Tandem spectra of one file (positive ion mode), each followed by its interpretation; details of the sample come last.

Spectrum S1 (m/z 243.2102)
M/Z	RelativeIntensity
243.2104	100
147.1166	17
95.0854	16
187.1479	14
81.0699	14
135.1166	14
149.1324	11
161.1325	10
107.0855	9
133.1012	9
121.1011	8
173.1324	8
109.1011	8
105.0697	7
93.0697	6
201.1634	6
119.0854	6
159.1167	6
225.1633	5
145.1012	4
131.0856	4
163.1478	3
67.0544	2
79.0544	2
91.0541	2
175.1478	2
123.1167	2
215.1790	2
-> Composition C18H27+; not identified further. (p = 1.00). Observed at 343 s.
Annotated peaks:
  243.2104 precursor
  215.1790 C16H23+ loss of C2H4
  201.1634 C15H21+ loss of C3H6
  187.1479 C14H19+ loss of C4H8
  175.1478 C13H19+ loss of C5H8
  173.1324 C13H17+ loss of C5H10
  163.1478 C12H19+ loss of C6H8
  161.1325 C12H17+ loss of C6H10
  159.1167 C12H15+ loss of C6H12
  149.1324 C11H17+ loss of C7H10
  147.1166 C11H15+ loss of C7H12
  145.1012 C11H13+ loss of C7H14
  135.1166 C10H15+
  133.1012 C10H13+
  131.0856 C10H11+
  123.1167 C9H15+
  121.1011 C9H13+
  119.0854 C9H11+
  109.1011 C8H13+
  107.0855 C8H11+
  105.0697 C8H9+
  95.0854 C7H11+
  93.0697 C7H9+
  91.0541 C7H7+
  81.0699 C6H9+
  79.0544 C6H7+
  67.0544 C5H7+

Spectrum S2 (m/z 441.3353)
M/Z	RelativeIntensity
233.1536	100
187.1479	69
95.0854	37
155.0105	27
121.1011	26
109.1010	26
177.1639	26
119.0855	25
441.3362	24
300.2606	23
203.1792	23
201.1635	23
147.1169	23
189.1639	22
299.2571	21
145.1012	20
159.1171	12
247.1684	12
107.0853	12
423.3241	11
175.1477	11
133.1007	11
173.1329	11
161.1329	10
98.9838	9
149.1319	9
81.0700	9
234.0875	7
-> Composition C29H45O3+; not identified further. (p = 1.00). Observed at 348 s.
Annotated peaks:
  441.3362 precursor
  299.2571 C18H35O3+
  247.1684 C16H23O2+
  233.1536 C15H21O2+
  203.1792 C15H23+
  201.1635 C15H21+
  189.1639 C14H21+
  187.1479 C14H19+
  177.1639 C13H21+
  175.1477 C13H19+
  173.1329 C13H17+
  161.1329 C12H17+
  159.1171 C12H15+
  149.1319 C11H17+
  147.1169 C11H15+
  145.1012 C11H13+
  133.1007 C10H13+
  121.1011 C9H13+
  119.0855 C9H11+
  109.1010 C8H13+
  107.0853 C8H11+
  95.0854 C7H11+
  81.0700 C6H9+

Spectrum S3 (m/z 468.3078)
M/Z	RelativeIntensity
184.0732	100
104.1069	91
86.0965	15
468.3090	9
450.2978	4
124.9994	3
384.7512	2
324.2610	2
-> LPC 14:0, C22H46NO7P, [M+H]+; lysophosphatidylcholine by its class-specific fragments. Observed at 337 s.
Annotated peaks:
  468.3090 precursor
  184.0732 C5H15NO4P+
  104.1069 C5H14NO+
  86.0965 C5H12N+

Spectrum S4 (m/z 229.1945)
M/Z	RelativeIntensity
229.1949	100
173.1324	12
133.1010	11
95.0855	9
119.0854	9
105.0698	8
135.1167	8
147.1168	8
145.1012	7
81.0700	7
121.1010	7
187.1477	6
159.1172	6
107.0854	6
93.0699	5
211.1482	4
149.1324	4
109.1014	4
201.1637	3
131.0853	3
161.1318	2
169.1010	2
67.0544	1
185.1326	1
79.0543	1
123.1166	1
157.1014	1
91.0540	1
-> Composition C17H25+; not identified further. (p = 0.99). Observed at 346 s.
Annotated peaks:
  229.1949 precursor
  201.1637 C15H21+ loss of C2H4
  187.1477 C14H19+ loss of C3H6
  185.1326 C14H17+ loss of C3H8
  173.1324 C13H17+ loss of C4H8
  161.1318 C12H17+ loss of C5H8
  159.1172 C12H15+ loss of C5H10
  157.1014 C12H13+ loss of C5H12
  149.1324 C11H17+ loss of C6H8
  147.1168 C11H15+ loss of C6H10
  145.1012 C11H13+ loss of C6H12
  135.1167 C10H15+ loss of C7H10
  133.1010 C10H13+ loss of C7H12
  131.0853 C10H11+ loss of C7H14
  123.1166 C9H15+
  121.1010 C9H13+
  119.0854 C9H11+
  109.1014 C8H13+
  107.0854 C8H11+
  105.0698 C8H9+
  95.0855 C7H11+
  93.0699 C7H9+
  91.0540 C7H7+
  81.0700 C6H9+
  79.0543 C6H7+
  67.0544 C5H7+

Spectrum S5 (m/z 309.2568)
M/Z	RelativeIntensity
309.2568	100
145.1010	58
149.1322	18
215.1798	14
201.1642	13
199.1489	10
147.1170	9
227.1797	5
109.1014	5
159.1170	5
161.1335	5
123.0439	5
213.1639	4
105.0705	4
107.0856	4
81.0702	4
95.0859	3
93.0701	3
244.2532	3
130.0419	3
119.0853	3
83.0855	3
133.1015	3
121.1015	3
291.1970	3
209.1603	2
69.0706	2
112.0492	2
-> Composition C23H33+; not identified further. Possibly formed in the source. (p = 0.94). Observed at 323 s.
Annotated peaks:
  309.2568 precursor
  227.1797 C17H23+ loss of C6H10
  215.1798 C16H23+ loss of C7H10
  213.1639 C16H21+ loss of C7H12
  201.1642 C15H21+
  199.1489 C15H19+
  159.1170 C12H15+
  149.1322 C11H17+
  147.1170 C11H15+
  145.1010 C11H13+
  133.1015 C10H13+
  121.1015 C9H13+
  119.0853 C9H11+
  109.1014 C8H13+
  107.0856 C8H11+
  105.0705 C8H9+
  95.0859 C7H11+
  93.0701 C7H9+
  83.0855 C6H11+
  81.0702 C6H9+

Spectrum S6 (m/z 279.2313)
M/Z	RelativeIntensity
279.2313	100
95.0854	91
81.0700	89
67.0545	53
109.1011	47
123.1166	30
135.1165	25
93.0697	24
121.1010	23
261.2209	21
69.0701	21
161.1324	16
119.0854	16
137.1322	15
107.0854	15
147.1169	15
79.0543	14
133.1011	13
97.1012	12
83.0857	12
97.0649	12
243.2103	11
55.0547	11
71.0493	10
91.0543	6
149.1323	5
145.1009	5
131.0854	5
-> Composition C18H31O2+; not identified further. Likely class: Fatty Acyls. (p = 1.00). Observed at 318 s.
Annotated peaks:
  279.2313 precursor
  261.2209 C18H29O+ loss of H2O
  243.2103 C18H27+ loss of 2 H2O
  161.1324 C12H17+
  149.1323 C11H17+
  147.1169 C11H15+
  145.1009 C11H13+
  137.1322 C10H17+
  135.1165 C10H15+
  133.1011 C10H13+
  131.0854 C10H11+
  123.1166 C9H15+
  121.1010 C9H13+
  119.0854 C9H11+
  109.1011 C8H13+
  107.0854 C8H11+
  97.1012 C7H13+
  97.0649 C6H9O+
  95.0854 C7H11+
  93.0697 C7H9+
  91.0543 C7H7+
  83.0857 C6H11+
  81.0700 C6H9+
  79.0543 C6H7+
  71.0493 C4H7O+
  69.0701 C5H9+
  67.0545 C5H7+
  55.0547 C4H7+

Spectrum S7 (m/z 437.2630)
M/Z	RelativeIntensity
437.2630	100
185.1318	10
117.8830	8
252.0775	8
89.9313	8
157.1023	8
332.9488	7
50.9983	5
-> Unknown. Observed at 323 s.

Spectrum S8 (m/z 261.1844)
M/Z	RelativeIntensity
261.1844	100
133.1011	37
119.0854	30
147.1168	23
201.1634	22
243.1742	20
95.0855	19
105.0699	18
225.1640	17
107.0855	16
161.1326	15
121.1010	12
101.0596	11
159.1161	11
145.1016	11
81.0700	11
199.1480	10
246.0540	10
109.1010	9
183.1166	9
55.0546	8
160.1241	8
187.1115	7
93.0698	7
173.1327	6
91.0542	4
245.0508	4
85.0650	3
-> Composition C17H25O2+; not identified further. (p = 1.00). Observed at 344 s.
Annotated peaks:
  261.1844 precursor
  243.1742 C17H23O+ loss of H2O
  225.1640 C17H21+ loss of 2 H2O
  201.1634 C15H21+ loss of C2H4O2
  199.1480 C15H19+ loss of C2H6O2
  187.1115 C13H15O+ loss of C4H10O
  183.1166 C14H15+ loss of C3H10O2
  173.1327 C13H17+ loss of C4H8O2
  161.1326 C12H17+
  160.1241 C12H16+•
  159.1161 C12H15+
  147.1168 C11H15+
  145.1016 C11H13+
  133.1011 C10H13+
  121.1010 C9H13+
  119.0854 C9H11+
  109.1010 C8H13+
  107.0855 C8H11+
  105.0699 C8H9+
  101.0596 C5H9O2+
  95.0855 C7H11+
  93.0698 C7H9+
  91.0542 C7H7+
  85.0650 C5H9O+
  81.0700 C6H9+
  55.0546 C4H7+

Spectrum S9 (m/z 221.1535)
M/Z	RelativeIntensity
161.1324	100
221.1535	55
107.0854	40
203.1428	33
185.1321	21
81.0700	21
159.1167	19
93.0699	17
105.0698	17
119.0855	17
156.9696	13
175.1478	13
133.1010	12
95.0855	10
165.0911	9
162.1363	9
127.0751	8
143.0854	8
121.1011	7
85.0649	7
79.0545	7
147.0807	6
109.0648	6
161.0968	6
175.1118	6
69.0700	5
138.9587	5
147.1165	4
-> Composition C14H21O2+; not identified further. (p = 1.00). Observed at 310 s.
Annotated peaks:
  221.1535 precursor
  203.1428 C14H19O+ loss of H2O
  185.1321 C14H17+ loss of 2 H2O
  175.1478 C13H19+ loss of CH2O2
  175.1118 C12H15O+ loss of C2H6O
  165.0911 C10H13O2+ loss of C4H8
  161.1324 C12H17+ loss of C2H4O2
  161.0968 C11H13O+ loss of C3H8O
  159.1167 C12H15+ loss of C2H6O2
  147.1165 C11H15+ loss of C3H6O2
  147.0807 C10H11O+ loss of C4H10O
  143.0854 C11H11+ loss of C3H10O2
  133.1010 C10H13+ loss of C4H8O2
  127.0751 C7H11O2+ loss of C7H10
  121.1011 C9H13+
  119.0855 C9H11+
  109.0648 C7H9O+
  107.0854 C8H11+
  105.0698 C8H9+
  95.0855 C7H11+
  93.0699 C7H9+
  85.0649 C5H9O+
  81.0700 C6H9+
  79.0545 C6H7+
  69.0700 C5H9+

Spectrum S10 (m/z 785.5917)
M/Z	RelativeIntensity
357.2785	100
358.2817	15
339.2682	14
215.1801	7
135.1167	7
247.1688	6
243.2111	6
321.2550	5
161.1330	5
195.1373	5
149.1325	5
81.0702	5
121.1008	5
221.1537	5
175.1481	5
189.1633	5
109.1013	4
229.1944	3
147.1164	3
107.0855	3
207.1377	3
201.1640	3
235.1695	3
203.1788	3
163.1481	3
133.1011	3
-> Composition C48H81O8+; not identified further. (p = 1.00). Observed at 345 s.
Chance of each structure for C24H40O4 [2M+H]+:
  Deoxycholic acid, CC(CCC(=O)O)C1CCC2C3CCC4CC(O)CCC4(C)C3CC(O)C12C (0.30)
  ChenoDeoxyCholic acid, CC(CCC(=O)O)C1CCC2C3C(O)CC4CC(O)CCC4(C)C3CCC12C (0.13)
  Hyodeoxycholic acid, CC(CCC(=O)O)C1CCC2C3CC(O)C4CC(O)CCC4(C)C3CCC12C (0.05)
  CC(CCC(=O)O)C1CCC2C3CCC4CC(O)CCC4(C)C3C(O)CC12C (0.04)
  1beta,3alpha-Dihydroxy-5beta-cholan-24-oic Acid, CC(CCC(=O)O)C1CCC2C3CCC4CC(O)CC(O)C4(C)C3CCC12C (0.03)
  other (0.45)
Annotated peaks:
  357.2785 C24H37O2+
  339.2682 C24H35O+
  247.1688 C16H23O2+
  243.2111 C18H27+
  221.1537 C14H21O2+
  215.1801 C16H23+
  195.1373 C12H19O2+
  189.1633 C14H21+
  175.1481 C13H19+
  161.1330 C12H17+
  149.1325 C11H17+
  135.1167 C10H15+
  121.1008 C9H13+
  81.0702 C6H9+

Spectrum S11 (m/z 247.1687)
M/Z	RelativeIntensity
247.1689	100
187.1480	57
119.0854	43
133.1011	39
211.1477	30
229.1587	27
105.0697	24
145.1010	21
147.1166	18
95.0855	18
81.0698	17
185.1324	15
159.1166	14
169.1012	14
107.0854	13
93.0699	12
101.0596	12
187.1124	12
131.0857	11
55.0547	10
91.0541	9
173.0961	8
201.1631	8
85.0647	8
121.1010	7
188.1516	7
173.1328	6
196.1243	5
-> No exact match. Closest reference: 7-methylidene-10-oxo-4-propan-2-ylundec-5-enoic acid, C=C(C=CC(CCC(=O)O)C(C)C)CCC(C)=O ([M+H-H2O]+ 235.1693), shifted by +12.0000 (+C). Ion formula C16H23O2+. Treat the relationship as a lead only. Observed at 344 s.
Annotated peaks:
  247.1689 precursor
  229.1587 C16H21O+ loss of H2O
  211.1477 C16H19+ loss of 2 H2O
  187.1480 C14H19+ loss of C2H4O2
  187.1124 C13H15O+ loss of C3H8O
  185.1324 C14H17+ loss of C2H6O2
  173.1328 C13H17+ loss of C3H6O2
  173.0961 C12H13O+ loss of C4H10O
  169.1012 C13H13+ loss of C3H10O2
  159.1166 C12H15+ loss of C4H8O2
  147.1166 C11H15+
  145.1010 C11H13+
  133.1011 C10H13+
  131.0857 C10H11+
  121.1010 C9H13+
  119.0854 C9H11+
  107.0854 C8H11+
  105.0697 C8H9+
  101.0596 C5H9O2+
  95.0855 C7H11+
  93.0699 C7H9+
  91.0541 C7H7+
  85.0647 C5H9O+
  81.0698 C6H9+
  55.0547 C4H7+

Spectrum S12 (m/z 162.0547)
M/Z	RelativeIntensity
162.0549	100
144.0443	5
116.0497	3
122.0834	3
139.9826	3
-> C9H8NO2+; most likely C9H7NO2 as [M+H]+. No structure assigned. (p = 0.98). Observed at 335 s.
Chance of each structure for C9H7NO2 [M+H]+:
  2,8-Quinolinediol, O=c1ccc2cccc(O)c2[nH]1 (0.44)
  quinoline-2,6-diol, Oc1ccc2nc(O)ccc2c1 (0.07)
  5-hydroxy-1H-quinolin-2-one, O=c1ccc2c(O)cccc2[nH]1 (0.04)
  other (0.45)
Annotated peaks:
  162.0549 precursor
  144.0443 C9H6NO+ loss of H2O
  116.0497 C8H6N+ loss of CH2O2

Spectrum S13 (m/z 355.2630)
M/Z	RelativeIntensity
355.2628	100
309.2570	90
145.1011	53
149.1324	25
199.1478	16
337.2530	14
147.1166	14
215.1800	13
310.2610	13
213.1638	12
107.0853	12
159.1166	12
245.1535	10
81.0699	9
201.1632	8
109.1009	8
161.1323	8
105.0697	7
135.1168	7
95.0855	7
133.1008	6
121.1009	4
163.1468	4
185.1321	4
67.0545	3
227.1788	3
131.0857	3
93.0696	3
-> Composition C24H35O2+; not identified further. Likely class: Steroids and steroid derivatives. (p = 1.00). Observed at 328 s.
Annotated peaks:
  355.2628 precursor
  337.2530 C24H33O+ loss of H2O
  309.2570 C23H33+ loss of CH2O2
  245.1535 C16H21O2+
  215.1800 C16H23+
  213.1638 C16H21+
  201.1632 C15H21+
  199.1478 C15H19+
  185.1321 C14H17+
  161.1323 C12H17+
  159.1166 C12H15+
  149.1324 C11H17+
  147.1166 C11H15+
  145.1011 C11H13+
  135.1168 C10H15+
  133.1008 C10H13+
  121.1009 C9H13+
  109.1009 C8H13+
  107.0853 C8H11+
  105.0697 C8H9+
  95.0855 C7H11+
  81.0699 C6H9+

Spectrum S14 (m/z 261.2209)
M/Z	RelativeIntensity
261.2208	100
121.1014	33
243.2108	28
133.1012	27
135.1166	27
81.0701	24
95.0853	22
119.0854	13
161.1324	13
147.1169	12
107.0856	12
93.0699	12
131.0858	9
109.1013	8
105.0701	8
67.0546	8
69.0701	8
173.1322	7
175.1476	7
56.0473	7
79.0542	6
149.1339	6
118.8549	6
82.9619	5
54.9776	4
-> Composition C18H29O+; not identified further. (p = 1.00). Observed at 320 s.
Annotated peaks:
  261.2208 precursor
  243.2108 C18H27+ loss of H2O
  175.1476 C13H19+ loss of C5H10O
  173.1322 C13H17+ loss of C5H12O
  161.1324 C12H17+
  147.1169 C11H15+
  135.1166 C10H15+
  133.1012 C10H13+
  131.0858 C10H11+
  121.1014 C9H13+
  119.0854 C9H11+
  109.1013 C8H13+
  107.0856 C8H11+
  105.0701 C8H9+
  95.0853 C7H11+
  93.0699 C7H9+
  81.0701 C6H9+
  79.0542 C6H7+
  69.0701 C5H9+
  67.0546 C5H7+

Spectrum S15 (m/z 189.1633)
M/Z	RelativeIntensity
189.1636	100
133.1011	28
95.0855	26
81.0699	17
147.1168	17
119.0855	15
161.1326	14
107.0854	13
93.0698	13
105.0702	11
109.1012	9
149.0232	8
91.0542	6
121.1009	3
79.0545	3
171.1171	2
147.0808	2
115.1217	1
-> Composition C14H21+; not identified further. (p = 1.00). Observed at 347 s.
Annotated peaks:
  189.1636 precursor
  161.1326 C12H17+ loss of C2H4
  147.1168 C11H15+ loss of C3H6
  133.1011 C10H13+ loss of C4H8
  121.1009 C9H13+ loss of C5H8
  119.0855 C9H11+ loss of C5H10
  109.1012 C8H13+ loss of C6H8
  107.0854 C8H11+ loss of C6H10
  105.0702 C8H9+ loss of C6H12
  95.0855 C7H11+ loss of C7H10
  93.0698 C7H9+ loss of C7H12
  91.0542 C7H7+ loss of C7H14
  81.0699 C6H9+
  79.0545 C6H7+

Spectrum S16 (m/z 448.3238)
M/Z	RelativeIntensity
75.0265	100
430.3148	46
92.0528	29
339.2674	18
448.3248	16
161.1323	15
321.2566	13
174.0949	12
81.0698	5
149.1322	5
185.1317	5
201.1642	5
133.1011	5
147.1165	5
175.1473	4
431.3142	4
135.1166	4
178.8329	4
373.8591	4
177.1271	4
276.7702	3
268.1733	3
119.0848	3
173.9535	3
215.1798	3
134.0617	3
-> Ion formula probably C27H46NO2S+. (p = 0.84). Observed at 318 s.
Annotated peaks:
  448.3248 precursor
  430.3148 C27H44NOS+ loss of H2O
  339.2674 C24H35O+
  321.2566 C24H33+
  201.1642 C15H21+
  185.1317 C14H17+
  175.1473 C13H19+
  174.0949 C8H16NOS+
  161.1323 C12H17+
  149.1322 C11H17+
  147.1165 C11H15+
  133.1011 C10H13+
  92.0528 C3H10NS+
  81.0698 C6H9+
  75.0265 C3H7S+

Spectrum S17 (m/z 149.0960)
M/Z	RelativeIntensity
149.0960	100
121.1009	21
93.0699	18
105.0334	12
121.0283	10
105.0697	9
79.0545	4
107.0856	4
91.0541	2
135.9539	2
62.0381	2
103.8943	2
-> Composition C10H13O+; not identified further. (p = 1.00). Observed at 351 s.
Annotated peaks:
  149.0960 precursor
  121.1009 C9H13+ loss of CO
  107.0856 C8H11+ loss of C2H2O
  105.0697 C8H9+ loss of C2H4O
  105.0334 C7H5O+ loss of C3H8
  93.0699 C7H9+ loss of C3H4O
  91.0541 C7H7+ loss of C3H6O
  79.0545 C6H7+ loss of C4H6O

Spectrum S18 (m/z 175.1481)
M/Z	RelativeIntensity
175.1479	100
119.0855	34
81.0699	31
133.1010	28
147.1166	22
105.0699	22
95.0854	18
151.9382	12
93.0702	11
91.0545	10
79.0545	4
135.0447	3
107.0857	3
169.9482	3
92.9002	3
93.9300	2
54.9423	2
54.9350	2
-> Composition C13H19+; not identified further. (p = 1.00). Observed at 349 s.
Annotated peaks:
  175.1479 precursor
  147.1166 C11H15+ loss of C2H4
  133.1010 C10H13+ loss of C3H6
  119.0855 C9H11+ loss of C4H8
  107.0857 C8H11+ loss of C5H8
  105.0699 C8H9+ loss of C5H10
  95.0854 C7H11+ loss of C6H8
  93.0702 C7H9+ loss of C6H10
  91.0545 C7H7+ loss of C6H12
  81.0699 C6H9+ loss of C7H10
  79.0545 C6H7+ loss of C7H12

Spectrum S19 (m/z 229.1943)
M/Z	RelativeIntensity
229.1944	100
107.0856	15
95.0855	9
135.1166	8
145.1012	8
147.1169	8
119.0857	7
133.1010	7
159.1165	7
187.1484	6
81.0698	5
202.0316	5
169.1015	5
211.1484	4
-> Composition C17H25+; not identified further. (p = 0.99). Observed at 313 s.
Annotated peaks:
  229.1944 precursor
  187.1484 C14H19+ loss of C3H6
  159.1165 C12H15+ loss of C5H10
  147.1169 C11H15+ loss of C6H10
  145.1012 C11H13+ loss of C6H12
  135.1166 C10H15+ loss of C7H10
  133.1010 C10H13+ loss of C7H12
  119.0857 C9H11+
  107.0856 C8H11+
  95.0855 C7H11+
  81.0698 C6H9+

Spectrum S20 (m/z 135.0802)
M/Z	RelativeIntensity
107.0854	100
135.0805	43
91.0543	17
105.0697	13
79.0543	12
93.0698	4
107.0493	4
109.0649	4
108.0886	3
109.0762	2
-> Composition C9H11O+; not identified further. Likely class: Benzene and substituted derivatives. (p = 1.00). Observed at 331 s.
Annotated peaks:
  135.0805 precursor
  107.0854 C8H11+ loss of CO
  105.0697 C8H9+ loss of CH2O
  91.0543 C7H7+ loss of C2H4O
  79.0543 C6H7+ loss of C3H4O

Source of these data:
Organism or sample type: Rattus
Mass spectrometer: Q Exactive
Preparation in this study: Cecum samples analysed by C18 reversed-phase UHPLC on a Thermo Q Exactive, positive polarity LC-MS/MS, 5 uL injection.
Material: cecum
Method: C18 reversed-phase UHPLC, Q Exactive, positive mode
Title: SEED - Rat Cecum
MassIVE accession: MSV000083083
